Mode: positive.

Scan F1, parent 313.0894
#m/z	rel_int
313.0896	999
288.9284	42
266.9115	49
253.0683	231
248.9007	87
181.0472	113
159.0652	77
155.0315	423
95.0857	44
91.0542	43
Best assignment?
Likely formula C12H18O8 ([M+Na]+, ion C12H18NaO8+). Observed at 3.8 min.
Peaks:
- 91.0542 C7H7+
- 95.0857 C7H11+
- 155.0315 C5H8NaO4+
- 159.0652 C7H11O4+
- 181.0472 C7H10NaO4+
- 253.0683 C10H14NaO6+ (loss of C2H4O2)
- 313.0896 precursor
Candidates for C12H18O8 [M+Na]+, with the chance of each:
- 2,3-diacetyloxypropyl 2-acetyloxypropanoate, CC(=O)OCC(COC(=O)C(C)OC(C)=O)OC(C)=O: 0.18
- 2-(2-acetyloxypropanoyloxy)ethyl 2-acetyloxypropanoate, CC(=O)OC(C)C(=O)OCCOC(=O)C(C)OC(C)=O: 0.09
- 2-(3-acetyloxypropanoyloxy)ethyl 3-acetyloxypropanoate, CC(=O)OCCC(=O)OCCOC(=O)CCOC(C)=O: 0.04
- CC(=O)OCC(COC(C)=O)OC(=O)C(C)OC(C)=O (in silico): 0.03
- not listed: 0.66

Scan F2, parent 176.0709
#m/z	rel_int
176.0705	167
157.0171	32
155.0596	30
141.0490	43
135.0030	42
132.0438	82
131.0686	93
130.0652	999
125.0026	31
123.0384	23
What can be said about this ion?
Likely formula C10H9NO2 ([M+H]+, ion C10H10NO2+). Observed at 3.8 min.
Peaks:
- 130.0652 C9H8N+ (loss of CH2O2)
- 132.0438 C8H6NO+ (loss of C2H4O)
- 176.0705 precursor
Candidates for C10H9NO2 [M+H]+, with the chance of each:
- Indole-3-acetic acid, O=C(O)Cc1c[nH]c2ccccc12: 0.40
- 2-(1H-isoindol-1-yl)acetic acid, O=C(O)CC1N=Cc2ccccc21: 0.03
- 2-indolizin-2-ylacetic acid, O=C(O)Cc1cc2ccccn2c1: 0.03
- not listed: 0.54

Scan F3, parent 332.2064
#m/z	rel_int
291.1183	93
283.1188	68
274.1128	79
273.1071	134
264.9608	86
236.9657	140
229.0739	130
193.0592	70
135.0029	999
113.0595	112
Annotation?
Unassigned. Observed at 3.9 min.

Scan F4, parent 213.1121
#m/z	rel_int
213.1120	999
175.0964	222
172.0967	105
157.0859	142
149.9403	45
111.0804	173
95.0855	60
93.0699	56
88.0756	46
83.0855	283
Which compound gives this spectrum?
Ion formula C11H17O4+; adduct and structure open. Observed at 3.9 min.
Peaks:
- 83.0855 C6H11+
- 93.0699 C7H9+
- 95.0855 C7H11+
- 111.0804 C7H11O+
- 157.0859 C8H13O3+ (loss of C3H4O)
- 175.0964 C8H15O4+ (loss of C3H2)
- 213.1120 precursor
Candidates, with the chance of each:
- 8-oxo-8-prop-2-ynoxyoctanoic acid, C#CCOC(=O)CCCCCCC(=O)O as [M+H]+: 0.26
- 8-(oxiran-2-ylmethoxy)-8-oxooctanoic acid, O=C(O)CCCCCCC(=O)OCC1CO1 as [M+H-H2O]+: 0.12
- not listed: 0.62

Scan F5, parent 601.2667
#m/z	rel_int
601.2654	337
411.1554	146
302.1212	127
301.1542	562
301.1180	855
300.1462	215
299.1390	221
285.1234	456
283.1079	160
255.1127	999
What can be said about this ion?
Likely formula C33H36N4O7 ([M+H]+, ion C33H37N4O7+). Observed at 3.9 min.
Peaks:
- 255.1127 C15H15N2O2+
- 283.1079 C16H15N2O3+
- 285.1234 C16H17N2O3+
- 299.1390 C17H19N2O3+
- 300.1462 C17H20N2O3+•
- 301.1180 C16H17N2O4+
- 301.1542 C17H21N2O3+
- 411.1554 C22H23N2O6+
- 601.2654 precursor

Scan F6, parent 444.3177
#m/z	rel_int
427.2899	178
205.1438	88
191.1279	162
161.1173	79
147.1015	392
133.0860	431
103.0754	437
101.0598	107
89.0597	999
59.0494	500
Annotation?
Likely formula C20H42O9 ([M+NH4]+, ion C20H46NO9+). Class: Organooxygen compounds. Observed at 4.0 min.
Peaks:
- 59.0494 C3H7O+
- 89.0597 C4H9O2+
- 101.0598 C5H9O2+
- 103.0754 C5H11O2+
- 133.0860 C6H13O3+
- 147.1015 C7H15O3+
- 161.1173 C8H17O3+
- 191.1279 C9H19O4+
- 205.1438 C10H21O4+
- 427.2899 C20H43O9+ (loss of NH3)

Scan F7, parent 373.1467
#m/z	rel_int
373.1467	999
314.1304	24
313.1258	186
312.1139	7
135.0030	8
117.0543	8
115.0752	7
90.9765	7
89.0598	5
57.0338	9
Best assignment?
Likely formula C15H26O9 ([M+Na]+, ion C15H26NaO9+). Observed at 4.0 min.
Peaks:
- 57.0338 C3H5O+
- 117.0543 C5H9O3+
- 313.1258 C13H22NaO7+ (loss of C2H4O2)
- 373.1467 precursor
Candidates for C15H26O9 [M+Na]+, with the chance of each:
- (5,6-diacetyloxy-2,3,4-trimethoxyhexyl) acetate, COC(COC(C)=O)C(OC)C(OC)C(COC(C)=O)OC(C)=O: 0.19
- not listed: 0.81

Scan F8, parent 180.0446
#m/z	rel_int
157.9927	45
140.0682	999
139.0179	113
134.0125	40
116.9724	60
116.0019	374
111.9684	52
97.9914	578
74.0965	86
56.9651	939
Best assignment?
Unassigned. Observed at 4.0 min.

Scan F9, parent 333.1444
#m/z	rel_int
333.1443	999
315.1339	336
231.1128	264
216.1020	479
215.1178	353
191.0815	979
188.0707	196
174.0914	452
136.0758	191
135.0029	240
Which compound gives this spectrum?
Likely formula C17H20N2O5 ([M+H]+, ion C17H21N2O5+). Observed at 4.0 min.
Peaks:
- 135.0029 C2H3N2O5+
- 136.0758 C8H10NO+
- 174.0914 C11H12NO+
- 188.0707 C11H10NO2+
- 191.0815 C10H11N2O2+
- 215.1178 C13H15N2O+
- 216.1020 C13H14NO2+
- 231.1128 C13H15N2O2+
- 315.1339 C17H19N2O4+ (loss of H2O)
- 333.1443 precursor

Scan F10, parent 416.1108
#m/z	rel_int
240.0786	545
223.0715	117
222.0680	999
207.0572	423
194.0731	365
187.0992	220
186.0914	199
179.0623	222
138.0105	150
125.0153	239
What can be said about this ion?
Likely formula C18H22ClNO8 ([M+H]+, ion C18H23ClNO8+). Class: Organooxygen compounds. Observed at 4.0 min.
Peaks:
- 125.0153 C7H6Cl+
- 138.0105 C7H5ClN+
- 179.0623 C11H12Cl+
- 186.0914 C12H12NO+
- 187.0992 C12H13NO+•
- 194.0731 C11H13ClN+
- 207.0572 C12H12ClO+
- 222.0680 C12H13ClNO+
- 240.0786 C12H15ClNO2+
Candidates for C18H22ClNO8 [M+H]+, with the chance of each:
- O=C(O)C1OC(ONC2(c3ccccc3Cl)CCCCC2=O)C(O)C(O)C1O (in silico): 0.22
- not listed: 0.78

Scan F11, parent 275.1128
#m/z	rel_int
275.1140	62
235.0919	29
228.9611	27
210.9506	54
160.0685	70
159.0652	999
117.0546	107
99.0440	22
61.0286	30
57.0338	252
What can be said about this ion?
Ion formula C12H19O7+; adduct and structure open. Another ion of the same compound would help confirm this. Observed at 4.1 min.
Peaks:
- 57.0338 C3H5O+
- 117.0546 C5H9O3+
- 159.0652 C7H11O4+
- 275.1140 precursor

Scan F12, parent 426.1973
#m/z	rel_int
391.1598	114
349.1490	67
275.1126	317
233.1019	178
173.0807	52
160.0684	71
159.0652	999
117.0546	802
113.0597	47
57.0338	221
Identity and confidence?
Likely formula C17H28O11 ([M+NH4]+, ion C17H32NO11+). Observed at 4.1 min.
Peaks:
- 57.0338 C3H5O+
- 113.0597 C6H9O2+
- 117.0546 C5H9O3+
- 159.0652 C7H11O4+
- 173.0807 C8H13O4+
- 233.1019 C10H17O6+
- 275.1126 C12H19O7+
- 349.1490 C15H25O9+ (loss of C2H7NO2)
- 391.1598 C17H27O10+ (loss of H2O + NH3)

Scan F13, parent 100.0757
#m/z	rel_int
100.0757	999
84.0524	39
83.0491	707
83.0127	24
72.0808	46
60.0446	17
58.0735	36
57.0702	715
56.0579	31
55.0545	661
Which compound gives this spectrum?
Ion formula C5H10NO+; adduct and structure open. Observed at 4.1 min.
Peaks:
- 55.0545 C4H7+ (loss of CH3NO)
- 57.0702 C4H9+ (loss of HNCO)
- 72.0808 C4H10N+ (loss of CO)
- 83.0491 C5H7O+ (loss of NH3)
- 100.0757 precursor

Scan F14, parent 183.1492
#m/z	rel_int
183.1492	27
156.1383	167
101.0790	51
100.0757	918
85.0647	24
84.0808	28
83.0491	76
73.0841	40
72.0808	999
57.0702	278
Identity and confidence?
Ion formula C10H19N2O+; adduct and structure open. Observed at 4.1 min.
Peaks:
- 57.0702 C4H9+
- 72.0808 C4H10N+
- 83.0491 C5H7O+
- 100.0757 C5H10NO+ (loss of C5H9N)
- 156.1383 C9H18NO+ (loss of HCN)
- 183.1492 precursor

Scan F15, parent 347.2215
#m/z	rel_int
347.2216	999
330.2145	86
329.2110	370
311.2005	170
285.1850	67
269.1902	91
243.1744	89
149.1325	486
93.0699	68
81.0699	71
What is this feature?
Ion formula C21H31O4+; adduct and structure open. Observed at 4.1 min.
Peaks:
- 81.0699 C6H9+
- 93.0699 C7H9+
- 149.1325 C11H17+
- 243.1744 C17H23O+
- 269.1902 C19H25O+ (loss of C2H6O3)
- 285.1850 C19H25O2+ (loss of C2H6O2)
- 311.2005 C21H27O2+ (loss of 2 H2O)
- 329.2110 C21H29O3+ (loss of H2O)
- 347.2216 precursor
Candidates, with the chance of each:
- Tetrahydrocortisone, CC12CCC(O)CC1CCC1C2C(=O)CC2(C)C1CCC2(O)C(=O)CO as [M+H-H2O]+: 0.30
- CC12CCCC=C1CCC1C2C(=O)CC2(C)C1CCC2(O)C(=O)CO as [M+H]+: 0.25
- 2beta,21-Dihydroxypregn-4-ene-3,20-dione, CC12CC(O)C(=O)C=C1CCC1C2CCC2(C)C(C(=O)CO)CCC12 as [M+H]+: 0.06
- CC12CCCC1C1CCC3=CC(=O)C(C(=O)CO)CC3(CO)C1CC2 as [M+H]+: 0.05
- not listed: 0.34

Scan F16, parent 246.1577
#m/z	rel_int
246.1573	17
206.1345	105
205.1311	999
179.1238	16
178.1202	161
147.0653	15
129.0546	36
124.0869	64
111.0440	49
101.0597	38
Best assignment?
Ion formula C12H21N3NaO+; adduct and structure open. Another ion of the same compound would help confirm this. Observed at 4.1 min.
Peaks:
- 124.0869 C6H10N3+
- 178.1202 C9H17NNaO+ (loss of C3H4N2)
- 205.1311 C10H18N2NaO+ (loss of C2H3N)
- 246.1573 precursor

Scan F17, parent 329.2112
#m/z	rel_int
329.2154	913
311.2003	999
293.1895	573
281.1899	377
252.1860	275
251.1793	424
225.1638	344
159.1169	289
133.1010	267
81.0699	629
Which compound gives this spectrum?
Not annotated. Observed at 4.1 min.

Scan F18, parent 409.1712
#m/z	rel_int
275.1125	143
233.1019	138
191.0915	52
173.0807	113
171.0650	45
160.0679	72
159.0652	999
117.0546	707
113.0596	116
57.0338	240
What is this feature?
Likely formula C17H28O11 ([M+H]+, ion C17H29O11+). Class: Glycerolipids. Observed at 4.1 min.
Peaks:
- 57.0338 C3H5O+
- 113.0596 C6H9O2+
- 117.0546 C5H9O3+
- 159.0652 C7H11O4+
- 171.0650 C8H11O4+
- 173.0807 C8H13O4+
- 191.0915 C8H15O5+
- 233.1019 C10H17O6+
- 275.1125 C12H19O7+
Candidates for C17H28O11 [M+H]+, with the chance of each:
- CC(=O)OCC(COCC(CO)OC(C)=O)OCC(COC(C)=O)OC(C)=O: 0.11
- CC(=O)OCC(COCC(CO)OCC(COC(C)=O)OC(C)=O)OC(C)=O: 0.07
- CC(=O)OCC(COCC(O)COCC(COC(C)=O)OC(C)=O)OC(C)=O (in silico): 0.04
- not listed: 0.78

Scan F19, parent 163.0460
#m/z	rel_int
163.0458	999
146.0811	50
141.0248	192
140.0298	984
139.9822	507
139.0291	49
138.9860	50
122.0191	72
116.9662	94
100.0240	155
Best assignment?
Unassigned. Observed at 4.2 min.

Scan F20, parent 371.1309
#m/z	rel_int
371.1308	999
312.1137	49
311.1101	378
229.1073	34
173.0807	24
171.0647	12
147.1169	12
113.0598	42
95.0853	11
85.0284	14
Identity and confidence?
Likely formula C15H24O9 ([M+Na]+, ion C15H24NaO9+). Observed at 4.2 min.
Peaks:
- 113.0598 C6H9O2+
- 173.0807 C8H13O4+
- 229.1073 C11H17O5+
- 311.1101 C13H20NaO7+ (loss of C2H4O2)
- 371.1308 precursor

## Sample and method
Mass spectrometer: Q Exactive
Preparation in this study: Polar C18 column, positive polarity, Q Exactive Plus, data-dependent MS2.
Study design: Untargeted LC-MS/MS profiling of baboon blood samples run in positive mode with a pooled QC.
Method: Polar C18, positive polarity, Q Exactive Plus, ddMS2
Run type: pooled QC
Dataset: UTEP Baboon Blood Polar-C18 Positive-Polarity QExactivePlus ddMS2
